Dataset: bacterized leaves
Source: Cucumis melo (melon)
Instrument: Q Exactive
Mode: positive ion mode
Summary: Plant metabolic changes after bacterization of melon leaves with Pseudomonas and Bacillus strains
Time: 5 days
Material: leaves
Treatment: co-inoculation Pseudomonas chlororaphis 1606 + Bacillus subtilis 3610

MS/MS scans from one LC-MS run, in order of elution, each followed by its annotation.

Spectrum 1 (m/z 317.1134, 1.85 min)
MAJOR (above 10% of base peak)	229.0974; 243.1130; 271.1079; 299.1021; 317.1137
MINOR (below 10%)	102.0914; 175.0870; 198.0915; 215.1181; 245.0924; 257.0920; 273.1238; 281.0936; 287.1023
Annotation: Composition C16H17N2O5+; not identified further. Estimated probability 1.00.
Assigned peaks: 198.0915 C13H12NO+; 215.1181 C13H15N2O+; 229.0974 C13H13N2O2+ (C3H4O3 lost); 243.1130 C14H15N2O2+ (C2H2O3 lost); 257.0920 C14H13N2O3+ (C2H4O2 lost); 271.1079 C15H15N2O3+ (CH2O2 lost); 281.0936 C16H13N2O3+ (2 H2O lost); 299.1021 C16H15N2O4+ (H2O lost); 317.1137 C16H17N2O5+ precursor

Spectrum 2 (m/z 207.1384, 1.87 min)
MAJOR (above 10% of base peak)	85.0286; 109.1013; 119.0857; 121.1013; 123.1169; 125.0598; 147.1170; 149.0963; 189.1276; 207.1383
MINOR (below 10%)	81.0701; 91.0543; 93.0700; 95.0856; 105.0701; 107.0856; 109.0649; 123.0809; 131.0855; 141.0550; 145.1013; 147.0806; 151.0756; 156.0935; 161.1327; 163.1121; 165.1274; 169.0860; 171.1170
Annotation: Composition C13H19O2+; not identified further. Estimated probability 0.99.
Assigned peaks: 81.0701 C6H9+; 85.0286 C4H5O2+; 105.0701 C8H9+; 107.0856 C8H11+; 109.0649 C7H9O+ (C6H10O lost); 109.1013 C8H13+ (C5H6O2 lost); 119.0857 C9H11+ (C4H8O2 lost); 121.1013 C9H13+ (C4H6O2 lost); 123.1169 C9H15+ (C4H4O2 lost); 125.0598 C7H9O2+ (C6H10 lost); 145.1013 C11H13+ (C2H6O2 lost); 147.0806 C10H11O+ (C3H8O lost); 147.1170 C11H15+ (C2H4O2 lost); 149.0963 C10H13O+ (C3H6O lost); 151.0756 C9H11O2+ (C4H8 lost); 165.1274 C11H17O+ (C2H2O lost); 189.1276 C13H17O+ (H2O lost); 207.1383 C13H19O2+ precursor

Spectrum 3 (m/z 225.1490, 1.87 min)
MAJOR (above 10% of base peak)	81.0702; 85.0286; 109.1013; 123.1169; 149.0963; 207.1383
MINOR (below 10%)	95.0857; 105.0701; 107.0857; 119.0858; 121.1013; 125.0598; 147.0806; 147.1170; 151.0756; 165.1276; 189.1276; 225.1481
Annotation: Composition C13H21O3+; not identified further. Estimated probability 1.00.
Assigned peaks: 81.0702 C6H9+; 85.0286 C4H5O2+; 95.0857 C7H11+; 109.1013 C8H13+; 119.0858 C9H11+; 121.1013 C9H13+; 123.1169 C9H15+; 125.0598 C7H9O2+; 147.1170 C11H15+ (C2H6O3 lost); 149.0963 C10H13O+ (C3H8O2 lost); 189.1276 C13H17O+ (2 H2O lost); 207.1383 C13H19O2+ (H2O lost); 225.1481 C13H21O3+ precursor

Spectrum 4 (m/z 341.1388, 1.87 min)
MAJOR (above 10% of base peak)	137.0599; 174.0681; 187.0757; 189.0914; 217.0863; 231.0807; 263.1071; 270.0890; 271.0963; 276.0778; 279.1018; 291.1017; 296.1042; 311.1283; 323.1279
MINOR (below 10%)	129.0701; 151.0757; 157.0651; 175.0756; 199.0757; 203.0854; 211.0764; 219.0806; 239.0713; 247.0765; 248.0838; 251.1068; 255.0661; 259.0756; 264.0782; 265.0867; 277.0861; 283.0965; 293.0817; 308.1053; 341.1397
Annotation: Composition C20H21O5+; not identified further. Estimated probability 1.00.
Assigned peaks: 129.0701 C10H9+; 137.0599 C8H9O2+; 151.0757 C9H11O2+; 157.0651 C11H9O+; 174.0681 C11H10O2+•; 175.0756 C11H11O2+; 187.0757 C12H11O2+; 189.0914 C12H13O2+; 199.0757 C13H11O2+; 203.0854 C16H11+; 211.0764 C14H11O2+; 217.0863 C13H13O3+; 219.0806 C16H11O+; 231.0807 C17H11O+; 239.0713 C15H11O3+; 247.0765 C17H11O2+ (C3H10O3 lost); 251.1068 C17H15O2+ (C3H6O3 lost); 259.0756 C18H11O2+ (C2H10O3 lost); 263.1071 C18H15O2+ (C2H6O3 lost); 265.0867 C17H13O3+ (C3H8O2 lost); 270.0890 C16H14O4+•; 271.0963 C16H15O4+ (C4H6O lost); 276.0778 C18H12O3+•; 277.0861 C18H13O3+ (C2H8O2 lost); 279.1018 C18H15O3+ (C2H6O2 lost); 283.0965 C17H15O4+ (C3H6O lost); 291.1017 C19H15O3+ (CH6O2 lost); 293.0817 C18H13O4+ (C2H8O lost); 296.1042 C18H16O4+•; 311.1283 C19H19O4+ (CH2O lost); 323.1279 C20H19O4+ (H2O lost); 341.1397 C20H21O5+ precursor

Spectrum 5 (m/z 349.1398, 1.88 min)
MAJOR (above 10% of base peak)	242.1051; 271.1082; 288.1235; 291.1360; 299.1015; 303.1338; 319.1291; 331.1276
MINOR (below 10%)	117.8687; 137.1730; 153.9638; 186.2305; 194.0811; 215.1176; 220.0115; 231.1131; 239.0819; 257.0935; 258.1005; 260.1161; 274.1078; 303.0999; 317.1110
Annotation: C17H21N2O6+; most likely C17H20N2O6 as [M+H]+. No structure assigned. Estimated probability 0.75.
Assigned peaks: 231.1131 C13H15N2O2+; 242.1051 C14H14N2O2+•; 271.1082 C15H15N2O3+ (C2H6O3 lost); 274.1078 C15H16NO4+ (C2H5NO2 lost); 288.1235 C16H18NO4+ (CH3NO2 lost); 303.1338 C16H19N2O4+ (CH2O2 lost); 319.1291 C16H19N2O5+ (CH2O lost)

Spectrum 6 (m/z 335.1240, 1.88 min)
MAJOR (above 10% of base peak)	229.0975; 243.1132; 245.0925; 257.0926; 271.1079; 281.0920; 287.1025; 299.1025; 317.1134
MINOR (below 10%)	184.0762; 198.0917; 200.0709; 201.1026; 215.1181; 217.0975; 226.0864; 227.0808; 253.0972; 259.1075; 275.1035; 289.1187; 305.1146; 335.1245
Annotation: Composition C16H19N2O6+; not identified further. Estimated probability 0.99.
Assigned peaks: 198.0917 C13H12NO+; 215.1181 C13H15N2O+; 217.0975 C12H13N2O2+; 229.0975 C13H13N2O2+; 243.1132 C14H15N2O2+ (C2H4O4 lost); 245.0925 C13H13N2O3+ (C3H6O3 lost); 253.0972 C15H13N2O2+ (CH6O4 lost); 257.0926 C14H13N2O3+ (C2H6O3 lost); 259.1075 C14H15N2O3+ (C2H4O3 lost); 271.1079 C15H15N2O3+ (CH2O2 + H2O lost); 281.0920 C16H13N2O3+ (3 H2O lost); 287.1025 C15H15N2O4+ (CH4O2 lost); 289.1187 C15H17N2O4+ (CH2O2 lost); 299.1025 C16H15N2O4+ (2 H2O lost); 305.1146 C15H17N2O5+ (CH2O lost); 317.1134 C16H17N2O5+ (H2O lost); 335.1245 C16H19N2O6+ precursor

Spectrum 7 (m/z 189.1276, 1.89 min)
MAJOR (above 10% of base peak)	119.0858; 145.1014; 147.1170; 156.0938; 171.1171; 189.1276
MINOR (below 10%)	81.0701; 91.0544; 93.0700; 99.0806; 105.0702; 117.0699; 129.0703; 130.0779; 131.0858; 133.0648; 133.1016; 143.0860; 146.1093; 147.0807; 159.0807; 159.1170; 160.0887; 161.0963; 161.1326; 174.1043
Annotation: Composition C13H17O+; not identified further. Estimated probability 1.00.
Assigned peaks: 81.0701 C6H9+; 91.0544 C7H7+ (C6H10O lost); 93.0700 C7H9+ (C6H8O lost); 105.0702 C8H9+ (C5H8O lost); 117.0699 C9H9+ (C4H8O lost); 119.0858 C9H11+ (C4H6O lost); 131.0858 C10H11+ (C3H6O lost); 133.0648 C9H9O+ (C4H8 lost); 133.1016 C10H13+ (C3H4O lost); 143.0860 C11H11+ (C2H6O lost); 145.1014 C11H13+ (C2H4O lost); 147.0807 C10H11O+ (C3H6 lost); 147.1170 C11H15+ (C2H2O lost); 156.0938 C12H12+•; 159.1170 C12H15+ (CH2O lost); 161.0963 C11H13O+ (C2H4 lost); 161.1326 C12H17+ (CO lost); 171.1171 C13H15+ (H2O lost); 174.1043 C12H14O+•; 189.1276 C13H17O+ precursor

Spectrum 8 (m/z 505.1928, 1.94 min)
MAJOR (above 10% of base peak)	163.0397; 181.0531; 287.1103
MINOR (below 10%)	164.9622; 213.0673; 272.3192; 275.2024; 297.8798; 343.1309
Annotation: Unknown.

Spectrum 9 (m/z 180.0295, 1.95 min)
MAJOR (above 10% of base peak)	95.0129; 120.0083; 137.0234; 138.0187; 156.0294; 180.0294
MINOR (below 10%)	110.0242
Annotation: Composition C8H6NO4+; not identified further. Estimated probability 0.96.
Assigned peaks: 95.0129 C5H3O2+ (C3H3NO2 lost); 137.0234 C7H5O3+ (HNCO lost); 138.0187 C6H4NO3+ (C2H2O lost); 180.0294 C8H6NO4+ precursor

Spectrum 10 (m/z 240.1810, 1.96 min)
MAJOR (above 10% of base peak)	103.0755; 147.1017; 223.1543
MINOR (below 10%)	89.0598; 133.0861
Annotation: C10H22O5, seen as [M+NH4]+; assigned to Tetraglyme, COCCOCCOCCOCCOC. Class: Organooxygen compounds. Estimated probability 0.97.
Chance of each structure for C10H22O5 [M+NH4]+: Tetraglyme, COCCOCCOCCOCCOC, p=0.97; not listed, p=0.03
Assigned peaks: 103.0755 C5H11O2+ from *CCOCCOC; 147.1017 C7H15O3+ from *CCOCCOCCOC; 223.1543 C10H23O5+ (NH3 lost)

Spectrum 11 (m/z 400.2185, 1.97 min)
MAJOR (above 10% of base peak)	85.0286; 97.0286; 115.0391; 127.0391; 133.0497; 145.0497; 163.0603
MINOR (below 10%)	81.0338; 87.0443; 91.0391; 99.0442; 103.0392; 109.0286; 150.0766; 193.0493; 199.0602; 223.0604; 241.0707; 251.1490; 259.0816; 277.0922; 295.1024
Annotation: C16H34NO10+; most likely C16H30O10 as [M+NH4]+. No structure assigned. Class: Fatty Acyls. Estimated probability 0.97.
Chance of each structure for C16H30O10 [M+NH4]+: CC(C)CCOC1OC(COC2OCC(O)C(O)C2O)C(O)C(O)C1O, p=0.10; CCCCCOC1OC(COC2OCC(O)C(O)C2O)C(O)C(O)C1O (in silico), p=0.08; not listed, p=0.82
Assigned peaks: 85.0286 C4H5O2+; 91.0391 C3H7O3+; 97.0286 C5H5O2+; 99.0442 C5H7O2+; 109.0286 C6H5O2+; 115.0391 C5H7O3+; 127.0391 C6H7O3+; 133.0497 C5H9O4+; 145.0497 C6H9O4+; 163.0603 C6H11O5+; 251.1490 C11H23O6+

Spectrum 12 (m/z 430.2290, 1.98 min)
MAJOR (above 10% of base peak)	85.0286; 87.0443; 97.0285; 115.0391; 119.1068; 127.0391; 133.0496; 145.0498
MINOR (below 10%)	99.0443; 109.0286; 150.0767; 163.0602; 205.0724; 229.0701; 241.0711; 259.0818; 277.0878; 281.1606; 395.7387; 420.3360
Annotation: Composition C17H36NO11+; not identified further. Class: Fatty Acyls. Estimated probability 1.00.
Assigned peaks: 85.0286 C4H5O2+; 87.0443 C4H7O2+; 97.0285 C5H5O2+; 115.0391 C5H7O3+; 119.1068 C6H15O2+; 127.0391 C6H7O3+; 133.0496 C5H9O4+; 145.0498 C6H9O4+

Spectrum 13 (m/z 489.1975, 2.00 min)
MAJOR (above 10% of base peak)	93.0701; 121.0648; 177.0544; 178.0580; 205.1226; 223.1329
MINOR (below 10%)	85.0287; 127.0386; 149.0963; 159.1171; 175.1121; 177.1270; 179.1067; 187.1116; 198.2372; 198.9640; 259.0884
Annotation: Composition C22H33O12+; not identified further. Estimated probability 0.94.
Assigned peaks: 85.0287 C4H5O2+; 93.0701 C7H9+; 121.0648 C8H9O+; 127.0386 C6H7O3+; 149.0963 C10H13O+; 159.1171 C12H15+; 175.1121 C12H15O+; 177.0544 C10H9O3+; 177.1270 C12H17O+; 179.1067 C11H15O2+; 187.1116 C13H15O+; 205.1226 C13H17O2+; 223.1329 C13H19O3+

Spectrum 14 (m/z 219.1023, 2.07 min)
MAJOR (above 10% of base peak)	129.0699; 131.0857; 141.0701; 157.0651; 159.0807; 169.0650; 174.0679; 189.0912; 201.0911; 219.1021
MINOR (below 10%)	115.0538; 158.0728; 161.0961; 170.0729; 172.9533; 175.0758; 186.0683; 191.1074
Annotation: Composition C13H15O3+; not identified further. Estimated probability 1.00.
Assigned peaks: 129.0699 C10H9+ (C3H6O3 lost); 131.0857 C10H11+ (C3H4O3 lost); 141.0701 C11H9+ (C2H6O3 lost); 157.0651 C11H9O+ (C2H6O2 lost); 159.0807 C11H11O+ (C2H4O2 lost); 169.0650 C12H9O+ (CH6O2 lost); 174.0679 C11H10O2+•; 175.0758 C11H11O2+ (C2H4O lost); 189.0912 C12H13O2+ (CH2O lost); 191.1074 C12H15O2+ (CO lost); 201.0911 C13H13O2+ (H2O lost); 219.1021 C13H15O3+ precursor

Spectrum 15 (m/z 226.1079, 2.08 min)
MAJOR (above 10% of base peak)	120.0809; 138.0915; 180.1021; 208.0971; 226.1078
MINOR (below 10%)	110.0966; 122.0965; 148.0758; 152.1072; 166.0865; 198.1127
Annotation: C11H16NO4+; most likely C11H15NO4 as [M+H]+. No structure assigned. Estimated probability 0.96.
Assigned peaks: 120.0809 C8H10N+; 122.0965 C8H12N+; 138.0915 C8H12NO+ (C3H4O3 lost); 148.0758 C9H10NO+ (C2H6O3 lost); 166.0865 C9H12NO2+ (C2H4O2 lost); 180.1021 C10H14NO2+ (CH2O2 lost); 198.1127 C10H16NO3+ (CO lost); 208.0971 C11H14NO3+ (H2O lost); 226.1078 C11H16NO4+ precursor

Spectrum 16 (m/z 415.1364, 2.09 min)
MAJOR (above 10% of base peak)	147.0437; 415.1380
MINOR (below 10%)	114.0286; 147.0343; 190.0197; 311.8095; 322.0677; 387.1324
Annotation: No annotation.

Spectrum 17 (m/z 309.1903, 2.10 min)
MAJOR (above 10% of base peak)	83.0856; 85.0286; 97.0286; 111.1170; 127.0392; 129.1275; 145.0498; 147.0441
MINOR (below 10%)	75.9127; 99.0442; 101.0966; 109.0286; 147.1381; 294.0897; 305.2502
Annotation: C14H29O7+; most likely C14H28O7 as [M+H]+. No structure assigned. Class: Fatty Acyls. Estimated probability 0.95.
Assigned peaks: 83.0856 C6H11+; 85.0286 C4H5O2+; 97.0286 C5H5O2+; 101.0966 C6H13O+; 109.0286 C6H5O2+; 111.1170 C8H15+; 127.0392 C6H7O3+; 129.1275 C8H17O+; 145.0498 C6H9O4+; 147.0441 C9H7O2+; 147.1381 C8H19O2+

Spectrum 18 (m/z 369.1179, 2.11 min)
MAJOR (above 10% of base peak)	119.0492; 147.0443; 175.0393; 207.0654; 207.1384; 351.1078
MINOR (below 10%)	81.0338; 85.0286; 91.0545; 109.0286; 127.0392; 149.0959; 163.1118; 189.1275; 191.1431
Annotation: Composition C17H21O9+; not identified further. Class: Cinnamic acids and derivatives. Estimated probability 1.00.
Assigned peaks: 81.0338 C5H5O+; 85.0286 C4H5O2+; 109.0286 C6H5O2+; 119.0492 C8H7O+; 127.0392 C6H7O3+; 147.0443 C9H7O2+; 149.0959 C10H13O+; 175.0393 C10H7O3+; 189.1275 C13H17O+; 191.1431 C13H19O+; 207.0654 C11H11O4+; 207.1384 C13H19O2+; 351.1078 C17H19O8+ (H2O lost)
